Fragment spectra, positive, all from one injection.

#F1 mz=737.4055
# Very strong, > 50 %
342.2022 [C16H28N3O5+]
# Strong, 15–50 %
737.4026 [C35H57N6O11+ precursor]; 735.4140; 734.4177; 631.2999; 630.7946; 618.3403; 551.2973; 505.2628; 406.1950; 343.2014 [C20H27N2O3+]; 293.1137; 277.1545 [C15H21N2O3+]; 233.1516 [C13H19N3O+•]; 215.1391 [C10H19N2O3+]; 213.1594 [C11H21N2O2+]; 185.1643 [C10H21N2O+]; 129.1030
# Medium, 4–15 %
619.3591; 590.3581 [C33H46N6O4+•]; 519.2834; 506.2816 [C21H40N5O9+]; 477.2662; 440.2148; 407.1967 [C12H31N4O11+]; 388.1924 [C13H30N3O10+]; 265.1162 [C11H15N5O3+•]; 263.1439; 249.1579 [C12H19N5O+•]; 245.0768; 243.1325 [C11H19N2O4+]; 235.1164 [C10H19O6+]; 229.1514; 217.1185; 214.1614; 201.1252 [C12H15N3+•]
ID: Likely formula C35H56N6O11 ([M+H]+, ion C35H57N6O11+). Estimated probability 0.96. Retention 226 s.

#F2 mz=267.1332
# Very strong, > 50 %
120.0801 [C8H10N+]
# Strong, 15–50 %
110.0682; 103.0533 [C8H7+]; 84.0787
# Medium, 4–15 %
205.1195; 204.1193; 189.0517; 183.1118 [C9H15N2O2+ (C4H4O2 lost)]; 162.0662; 156.0302; 146.0561; 137.1057; 134.0729; 133.0968 [C5H13N2O2+]; 132.0793; 129.0819; 125.0146; 123.0544 [C6H7N2O+]; 121.0854; 119.0468; 117.0694 [C9H9+]; 113.0365; 107.0480 [C7H7O+]; 104.0586; 102.0459; 93.0737; 93.0447 [C5H5N2+]; 91.0560; 83.0799
ID: Likely formula C13H18N2O4 ([M+H]+, ion C13H19N2O4+). Likely class: Carboxylic acids and derivatives. Estimated probability 0.97. Retention 159 s.

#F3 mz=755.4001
# Very strong, > 50 %
755.4017 [C41H52FN8O5+ precursor]; 526.2971; 343.1950; 230.1108 [C7H14N6O3+•]
# Strong, 15–50 %
713.4694; 527.3021; 510.2942; 509.2666; 498.2990; 438.2323 [C29H29FN3+]; 414.2240; 413.2097; 398.2378 [C18H32N5O5+]; 386.2316; 385.2179; 344.2015; 327.2006; 313.1891; 231.1176 [C15H16FO+]; 229.1589; 226.1168 [C8H14N6O2+•]; 215.1387 [C10H19N2O3+]; 186.1290 [C10H17FNO+]; 136.0764 [C5H11FNO2+]; 133.0596 [C4H9N2O3+]
# Medium, 4–15 %
481.2764; 464.2344; 454.2226; 380.1843; 325.1517; 297.1386; 257.1223 [C8H15N7O3+•]; 243.1566; 217.0849 [C13H13O3+]; 214.1158 [C7H14N6O2+•]; 129.0998
ID: Best formula C41H51FN8O5 as [M+H]+; not identified further. Retention 179 s.

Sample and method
Organism: Homo sapiens
Instrument: maXis
Preparation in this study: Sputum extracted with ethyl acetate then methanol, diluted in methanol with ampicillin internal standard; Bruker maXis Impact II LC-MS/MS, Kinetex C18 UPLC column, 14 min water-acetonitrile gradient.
Material: sputum
Extract: ethyl acetate and methanol
Method: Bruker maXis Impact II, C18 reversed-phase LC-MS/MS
Clinical group: cystic fibrosis
Project: Longitudinal CF Sputum Samples
Tags: Cystic Fibrosis
